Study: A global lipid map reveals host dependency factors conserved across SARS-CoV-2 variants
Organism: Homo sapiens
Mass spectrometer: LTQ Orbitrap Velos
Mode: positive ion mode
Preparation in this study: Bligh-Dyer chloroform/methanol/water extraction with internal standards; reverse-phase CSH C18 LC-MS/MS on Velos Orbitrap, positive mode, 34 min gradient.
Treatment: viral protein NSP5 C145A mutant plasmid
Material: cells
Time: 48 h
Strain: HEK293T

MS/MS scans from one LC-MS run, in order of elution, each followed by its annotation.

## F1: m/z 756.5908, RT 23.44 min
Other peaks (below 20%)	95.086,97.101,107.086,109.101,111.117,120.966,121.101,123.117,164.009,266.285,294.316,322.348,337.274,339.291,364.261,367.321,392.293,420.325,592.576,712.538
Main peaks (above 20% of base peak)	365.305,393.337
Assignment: Ion formula C43H83NO7P+; adduct and structure open. Likely class: Glycerophospholipids.
Annotated peaks: 393.337 = C25H45O3+ | 392.293 = C20H43NO4P+ | 367.321 = C23H43O3+ | 365.305 = C23H41O3+ | 364.261 = C18H39NO4P+ | 337.274 = C21H37O3+ | 294.316 = C20H40N+ | 109.101 = C8H13+ | 97.101 = C7H13+ | 95.086 = C7H11+

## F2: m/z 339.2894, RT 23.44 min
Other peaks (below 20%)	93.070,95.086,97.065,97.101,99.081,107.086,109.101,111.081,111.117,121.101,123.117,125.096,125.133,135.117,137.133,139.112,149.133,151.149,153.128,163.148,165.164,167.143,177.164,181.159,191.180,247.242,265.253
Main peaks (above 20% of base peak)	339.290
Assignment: Ion formula C21H39O3+; adduct and structure open.
Annotated peaks: 339.290 = C21H39O3+ (precursor) | 265.253 = C18H33O+ (loss of C3H6O2) | 247.242 = C18H31+ (loss of C3H8O3) | 191.180 = C14H23+ (loss of C7H16O3) | 181.159 = C12H21O+ (loss of C9H18O2) | 177.164 = C13H21+ (loss of C8H18O3) | 167.143 = C11H19O+ (loss of C10H20O2) | 165.164 = C12H21+ (loss of C9H18O3) | 163.148 = C12H19+ (loss of C9H20O3) | 153.128 = C10H17O+ (loss of C11H22O2) | 151.149 = C11H19+ (loss of C10H20O3) | 149.133 = C11H17+ (loss of C10H22O3) | 139.112 = C9H15O+ | 137.133 = C10H17+ | 135.117 = C10H15+ | 125.133 = C9H17+ | 125.096 = C8H13O+ | 123.117 = C9H15+ | 121.101 = C9H13+ | 111.117 = C8H15+ | 111.081 = C7H11O+ | 109.101 = C8H13+ | 107.086 = C8H11+ | 99.081 = C6H11O+ | 97.101 = C7H13+ | 97.065 = C6H9O+ | 95.086 = C7H11+ | 93.070 = C7H9+

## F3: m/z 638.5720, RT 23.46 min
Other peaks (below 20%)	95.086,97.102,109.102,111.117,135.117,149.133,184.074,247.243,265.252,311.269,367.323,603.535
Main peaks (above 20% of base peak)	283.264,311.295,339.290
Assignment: Fragments are those of a diacylglycerol. Mass fits DG 18:1_18:1, C39H72O5, as [M+NH4]+. Chain lengths come from the fragments; sn-positions and double-bond positions are open.
Annotated peaks: 603.535 = C39H71O4+ (loss of H2O + NH3) | 339.290 = C21H39O3+ | 311.295 = C20H39O2+ | 283.264 = C18H35O2+ | 265.252 = C18H33O+ | 97.102 = C7H13+ | 95.086 = C7H11+

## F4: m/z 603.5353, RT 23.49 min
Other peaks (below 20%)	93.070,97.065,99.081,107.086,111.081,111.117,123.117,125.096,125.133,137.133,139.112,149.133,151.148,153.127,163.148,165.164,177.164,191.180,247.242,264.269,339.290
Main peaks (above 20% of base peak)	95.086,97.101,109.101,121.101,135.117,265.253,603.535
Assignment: Ion C39H71O4+, likely [M+H-H2O]+ of C39H72O5; structure open. Likely class: Glycerolipids.
Annotated peaks: 603.535 = C39H71O4+ (precursor) | 339.290 = C21H39O3+ | 265.253 = C18H33O+ | 247.242 = C18H31+ | 191.180 = C14H23+ | 177.164 = C13H21+ | 165.164 = C12H21+ | 163.148 = C12H19+ | 153.127 = C10H17O+ | 151.148 = C11H19+ | 149.133 = C11H17+ | 139.112 = C9H15O+ | 137.133 = C10H17+ | 135.117 = C10H15+ | 125.133 = C9H17+ | 125.096 = C8H13O+ | 123.117 = C9H15+ | 121.101 = C9H13+ | 111.117 = C8H15+ | 111.081 = C7H11O+ | 109.101 = C8H13+ | 107.086 = C8H11+ | 99.081 = C6H11O+ | 97.101 = C7H13+ | 97.065 = C6H9O+ | 95.086 = C7H11+ | 93.070 = C7H9+

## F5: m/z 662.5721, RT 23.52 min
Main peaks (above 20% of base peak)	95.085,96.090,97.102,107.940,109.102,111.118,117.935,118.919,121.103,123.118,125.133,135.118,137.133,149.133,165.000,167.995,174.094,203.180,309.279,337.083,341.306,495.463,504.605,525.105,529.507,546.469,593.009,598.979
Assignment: Ion formula C41H76NO5+; adduct and structure open.
Annotated peaks: 546.469 = C38H60NO+ (loss of C3H16O4) | 341.306 = C21H41O3+ | 309.279 = C20H37O2+ | 203.180 = C15H23+ | 149.133 = C11H17+ | 137.133 = C10H17+ | 135.118 = C10H15+ | 125.133 = C9H17+ | 123.118 = C9H15+ | 111.118 = C8H15+ | 109.102 = C8H13+ | 97.102 = C7H13+ | 95.085 = C7H11+

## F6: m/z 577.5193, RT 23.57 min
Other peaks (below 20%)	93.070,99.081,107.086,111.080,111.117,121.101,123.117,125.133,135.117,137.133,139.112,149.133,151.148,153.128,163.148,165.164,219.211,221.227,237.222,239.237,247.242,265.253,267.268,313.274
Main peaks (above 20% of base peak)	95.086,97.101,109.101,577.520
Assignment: Ion formula C37H69O4+; adduct and structure open. Likely class: Glycerolipids.
Annotated peaks: 577.520 = C37H69O4+ (precursor) | 267.268 = C18H35O+ | 265.253 = C18H33O+ | 247.242 = C18H31+ | 239.237 = C16H31O+ | 237.222 = C16H29O+ | 221.227 = C16H29+ | 219.211 = C16H27+ | 165.164 = C12H21+ | 163.148 = C12H19+ | 153.128 = C10H17O+ | 151.148 = C11H19+ | 149.133 = C11H17+ | 139.112 = C9H15O+ | 137.133 = C10H17+ | 135.117 = C10H15+ | 125.133 = C9H17+ | 123.117 = C9H15+ | 121.101 = C9H13+ | 111.117 = C8H15+ | 111.080 = C7H11O+ | 109.101 = C8H13+ | 107.086 = C8H11+ | 99.081 = C6H11O+ | 97.101 = C7H13+ | 95.086 = C7H11+ | 93.070 = C7H9+

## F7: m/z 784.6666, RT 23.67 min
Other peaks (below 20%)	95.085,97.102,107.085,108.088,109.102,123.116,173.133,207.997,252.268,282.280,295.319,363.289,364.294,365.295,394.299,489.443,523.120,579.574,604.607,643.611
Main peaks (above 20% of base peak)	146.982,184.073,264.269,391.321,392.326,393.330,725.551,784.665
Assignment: hexosylceramide; HexCer 18:1;O2/22:0; C46H89NO8; [M+H]+. Double-bond positions are not determined.
Annotated peaks: 784.665 = C46H90NO8+ (precursor) | 579.574 = C38H75O3+ | 391.321 = C25H43O3+ | 363.289 = C23H39O3+ | 282.280 = C18H36NO+ | 264.269 = C18H34N+ | 173.133 = C13H17+ | 123.116 = C9H15+ | 109.102 = C8H13+ | 107.085 = C8H11+ | 97.102 = C7H13+ | 95.085 = C7H11+

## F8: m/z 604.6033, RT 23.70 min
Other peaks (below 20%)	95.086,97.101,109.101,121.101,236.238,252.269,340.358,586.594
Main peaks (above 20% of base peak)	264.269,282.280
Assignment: Lipid: Cer 18:1;O2/22:0 (C40H79NO3, [M+H-H2O]+). Double-bond positions are not determined.
Annotated peaks: 282.280 = C18H36NO+ | 264.269 = C18H34N+ | 252.269 = C17H34N+ | 236.238 = C16H30N+ | 95.086 = C7H11+

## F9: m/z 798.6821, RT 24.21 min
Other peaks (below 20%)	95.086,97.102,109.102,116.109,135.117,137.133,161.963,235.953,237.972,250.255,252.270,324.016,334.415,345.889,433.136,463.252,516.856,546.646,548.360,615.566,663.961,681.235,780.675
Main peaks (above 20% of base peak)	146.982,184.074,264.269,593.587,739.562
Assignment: hexosylceramide; HexCer 18:1;O2/23:0; C47H91NO8; [M+H]+.
Annotated peaks: 780.675 = C47H90NO7+ (loss of H2O) | 593.587 = C39H77O3+ | 264.269 = C18H34N+ | 135.117 = C10H15+ | 95.086 = C7H11+

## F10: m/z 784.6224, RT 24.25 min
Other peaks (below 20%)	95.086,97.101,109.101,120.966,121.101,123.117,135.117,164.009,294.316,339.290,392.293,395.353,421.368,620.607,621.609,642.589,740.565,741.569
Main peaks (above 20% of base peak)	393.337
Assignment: Ion C45H87NO7P+, likely [M+H]+ of C45H86NO7P; structure open. Likely class: Glycerophospholipids.
Annotated peaks: 395.353 = C25H47O3+ | 393.337 = C25H45O3+ | 392.293 = C20H43NO4P+ | 294.316 = C20H40N+ | 95.086 = C7H11+

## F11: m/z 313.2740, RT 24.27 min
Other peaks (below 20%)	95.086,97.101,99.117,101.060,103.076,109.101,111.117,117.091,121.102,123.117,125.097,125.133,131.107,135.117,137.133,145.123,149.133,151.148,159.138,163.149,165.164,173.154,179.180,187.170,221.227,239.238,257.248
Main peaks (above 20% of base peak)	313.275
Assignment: Ion formula C19H37O3+; adduct and structure open. Likely class: Glycerolipids.
Annotated peaks: 313.275 = C19H37O3+ (precursor) | 257.248 = C16H33O2+ (loss of C3H4O) | 239.238 = C16H31O+ (loss of C3H6O2) | 221.227 = C16H29+ (loss of C3H8O3) | 187.170 = C11H23O2+ (loss of C8H14O) | 151.148 = C11H19+ (loss of C8H18O3) | 137.133 = C10H17+ (loss of C9H20O3) | 135.117 = C10H15+ (loss of C9H22O3) | 131.107 = C7H15O2+ (loss of C12H22O) | 123.117 = C9H15+ (loss of C10H22O3) | 121.102 = C9H13+ (loss of C10H24O3) | 117.091 = C6H13O2+ (loss of C13H24O) | 111.117 = C8H15+ | 109.101 = C8H13+ | 103.076 = C5H11O2+ | 99.117 = C7H15+ | 97.101 = C7H13+ | 95.086 = C7H11+

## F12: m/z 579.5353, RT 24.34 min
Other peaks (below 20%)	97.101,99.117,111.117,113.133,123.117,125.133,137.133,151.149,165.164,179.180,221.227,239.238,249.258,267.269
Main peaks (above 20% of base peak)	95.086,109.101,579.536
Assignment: Ion formula C37H71O4+; adduct and structure open. Likely class: Glycerolipids.
Annotated peaks: 579.536 = C37H71O4+ (precursor) | 267.269 = C18H35O+ | 249.258 = C18H33+ | 239.238 = C16H31O+ | 221.227 = C16H29+ | 165.164 = C12H21+ | 151.149 = C11H19+ | 137.133 = C10H17+ | 125.133 = C9H17+ | 123.117 = C9H15+ | 111.117 = C8H15+ | 109.101 = C8H13+ | 97.101 = C7H13+ | 95.086 = C7H11+

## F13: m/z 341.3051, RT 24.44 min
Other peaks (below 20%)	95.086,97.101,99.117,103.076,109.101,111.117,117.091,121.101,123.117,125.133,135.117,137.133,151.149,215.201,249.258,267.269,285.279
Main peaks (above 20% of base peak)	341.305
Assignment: Ion formula C21H41O3+; adduct and structure open. Likely class: Glycerolipids.
Annotated peaks: 341.305 = C21H41O3+ (precursor) | 285.279 = C18H37O2+ (loss of C3H4O) | 267.269 = C18H35O+ (loss of C3H6O2) | 249.258 = C18H33+ (loss of C3H8O3) | 215.201 = C13H27O2+ (loss of C8H14O) | 151.149 = C11H19+ (loss of C10H22O3) | 137.133 = C10H17+ | 135.117 = C10H15+ | 125.133 = C9H17+ | 123.117 = C9H15+ | 121.101 = C9H13+ | 117.091 = C6H13O2+ | 111.117 = C8H15+ | 109.101 = C8H13+ | 103.076 = C5H11O2+ | 99.117 = C7H15+ | 97.101 = C7H13+ | 95.086 = C7H11+

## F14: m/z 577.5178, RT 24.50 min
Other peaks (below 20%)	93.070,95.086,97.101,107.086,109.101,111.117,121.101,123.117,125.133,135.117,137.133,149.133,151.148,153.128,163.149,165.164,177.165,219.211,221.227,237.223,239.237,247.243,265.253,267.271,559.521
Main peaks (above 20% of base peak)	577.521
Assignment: Ion formula C37H69O4+; adduct and structure open. Likely class: Glycerolipids.
Annotated peaks: 577.521 = C37H69O4+ (precursor) | 265.253 = C18H33O+ | 247.243 = C18H31+ | 239.237 = C16H31O+ | 237.223 = C16H29O+ | 221.227 = C16H29+ | 219.211 = C16H27+ | 165.164 = C12H21+ | 163.149 = C12H19+ | 153.128 = C10H17O+ | 151.148 = C11H19+ | 149.133 = C11H17+ | 137.133 = C10H17+ | 135.117 = C10H15+ | 125.133 = C9H17+ | 123.117 = C9H15+ | 121.101 = C9H13+ | 111.117 = C8H15+ | 109.101 = C8H13+ | 107.086 = C8H11+ | 97.101 = C7H13+ | 95.086 = C7H11+ | 93.070 = C7H9+

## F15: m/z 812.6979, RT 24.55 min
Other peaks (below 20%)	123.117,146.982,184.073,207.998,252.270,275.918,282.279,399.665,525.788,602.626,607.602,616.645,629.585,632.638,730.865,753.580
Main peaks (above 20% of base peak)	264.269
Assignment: hexosylceramide; HexCer 18:1;O2/24:0; C48H93NO8; [M+H]+.
Annotated peaks: 632.638 = C42H82NO2+ (loss of C6H12O6) | 607.602 = C40H79O3+ | 282.279 = C18H36NO+ | 264.269 = C18H34N+ | 252.270 = C17H34N+

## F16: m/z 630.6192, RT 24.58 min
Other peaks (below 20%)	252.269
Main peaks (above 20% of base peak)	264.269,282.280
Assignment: Lipid: Cer 18:1;O2/24:1 (C42H81NO3, [M+H-H2O]+).
Annotated peaks: 282.280 = C18H36NO+ | 264.269 = C18H34N+ | 252.269 = C17H34N+

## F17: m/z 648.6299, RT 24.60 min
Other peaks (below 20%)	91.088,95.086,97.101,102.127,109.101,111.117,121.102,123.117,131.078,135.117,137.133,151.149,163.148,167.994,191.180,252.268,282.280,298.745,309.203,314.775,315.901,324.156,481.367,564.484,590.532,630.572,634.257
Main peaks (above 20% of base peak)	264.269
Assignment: Head-group and chain ions give ceramide: Cer 18:1;O2/24:1, C42H81NO3, [M+H]+.
Annotated peaks: 282.280 = C18H36NO+ | 264.269 = C18H34N+ | 163.148 = C12H19+ | 151.149 = C11H19+ | 137.133 = C10H17+ | 135.117 = C10H15+ | 123.117 = C9H15+ | 121.102 = C9H13+ | 109.101 = C8H13+ | 102.127 = C6H16N+ | 97.101 = C7H13+ | 95.086 = C7H11+

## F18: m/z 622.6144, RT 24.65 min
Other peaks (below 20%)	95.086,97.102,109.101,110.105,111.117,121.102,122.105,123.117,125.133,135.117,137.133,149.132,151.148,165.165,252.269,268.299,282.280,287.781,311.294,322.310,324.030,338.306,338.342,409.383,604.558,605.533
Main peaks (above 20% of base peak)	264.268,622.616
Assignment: Cer 18:1;O2/22:0, C40H79NO3, [M+H]+; ceramide by its class-specific fragments.
Annotated peaks: 622.616 = C40H80NO3+ (precursor) | 338.342 = C22H44NO+ | 338.306 = C21H40NO2+ | 322.310 = C21H40NO+ | 311.294 = C20H39O2+ | 282.280 = C18H36NO+ | 268.299 = C18H38N+ | 264.268 = C18H34N+ | 252.269 = C17H34N+ | 165.165 = C12H21+ | 151.148 = C11H19+ | 149.132 = C11H17+ | 137.133 = C10H17+ | 135.117 = C10H15+ | 125.133 = C9H17+ | 123.117 = C9H15+ | 121.102 = C9H13+ | 111.117 = C8H15+ | 109.101 = C8H13+ | 97.102 = C7H13+ | 95.086 = C7H11+

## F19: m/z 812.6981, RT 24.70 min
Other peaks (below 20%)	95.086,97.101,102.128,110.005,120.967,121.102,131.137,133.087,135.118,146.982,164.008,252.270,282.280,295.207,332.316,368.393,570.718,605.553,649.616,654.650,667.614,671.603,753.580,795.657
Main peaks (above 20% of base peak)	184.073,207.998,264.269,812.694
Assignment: Level 3: HexCer 18:1;O2/24:0 | C48H93NO8 | [M+H]+. Double-bond positions are not determined.
Annotated peaks: 812.694 = C48H94NO8+ (precursor) | 605.553 = C39H73O4+ | 332.316 = C19H42NO3+ | 295.207 = C21H27O+ | 282.280 = C18H36NO+ | 264.269 = C18H34N+ | 252.270 = C17H34N+ | 135.118 = C10H15+ | 121.102 = C9H13+ | 102.128 = C6H16N+ | 97.101 = C7H13+ | 95.086 = C7H11+

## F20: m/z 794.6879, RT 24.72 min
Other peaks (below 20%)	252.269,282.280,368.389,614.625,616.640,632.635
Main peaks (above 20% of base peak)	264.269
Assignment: Ion C48H92NO7+, likely [M+H-H2O]+ of C48H93NO8; structure open. Likely class: Sphingolipids.
Annotated peaks: 616.640 = C42H82NO+ (loss of C6H10O6) | 282.280 = C18H36NO+ | 264.269 = C18H34N+ | 252.269 = C17H34N+

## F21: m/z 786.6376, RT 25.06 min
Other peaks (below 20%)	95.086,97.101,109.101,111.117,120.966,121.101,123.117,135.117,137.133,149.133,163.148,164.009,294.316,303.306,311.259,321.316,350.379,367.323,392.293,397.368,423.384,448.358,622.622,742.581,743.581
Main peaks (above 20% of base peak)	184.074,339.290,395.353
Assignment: Ion formula C45H89NO7P+; adduct and structure open. Likely class: Glycerophospholipids.
Annotated peaks: 395.353 = C25H47O3+ | 392.293 = C20H43NO4P+ | 350.379 = C24H48N+ | 339.290 = C21H39O3+ | 321.316 = C22H41O+ | 311.259 = C19H35O3+ | 294.316 = C20H40N+ | 184.074 = C5H15NO4P+ | 135.117 = C10H15+ | 123.117 = C9H15+ | 121.101 = C9H13+ | 109.101 = C8H13+ | 97.101 = C7H13+ | 95.086 = C7H11+

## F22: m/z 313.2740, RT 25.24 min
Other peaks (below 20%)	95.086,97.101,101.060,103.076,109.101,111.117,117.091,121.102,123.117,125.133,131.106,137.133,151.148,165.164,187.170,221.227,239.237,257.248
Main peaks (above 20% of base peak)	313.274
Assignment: Ion formula C19H37O3+; adduct and structure open. Likely class: Glycerolipids.
Annotated peaks: 313.274 = C19H37O3+ (precursor) | 257.248 = C16H33O2+ (loss of C3H4O) | 239.237 = C16H31O+ (loss of C3H6O2) | 221.227 = C16H29+ (loss of C3H8O3) | 187.170 = C11H23O2+ (loss of C8H14O) | 151.148 = C11H19+ (loss of C8H18O3) | 137.133 = C10H17+ (loss of C9H20O3) | 125.133 = C9H17+ (loss of C10H20O3) | 123.117 = C9H15+ (loss of C10H22O3) | 117.091 = C6H13O2+ (loss of C13H24O) | 111.117 = C8H15+ | 109.101 = C8H13+ | 103.076 = C5H11O2+ | 101.060 = C5H9O2+ | 97.101 = C7H13+ | 95.086 = C7H11+
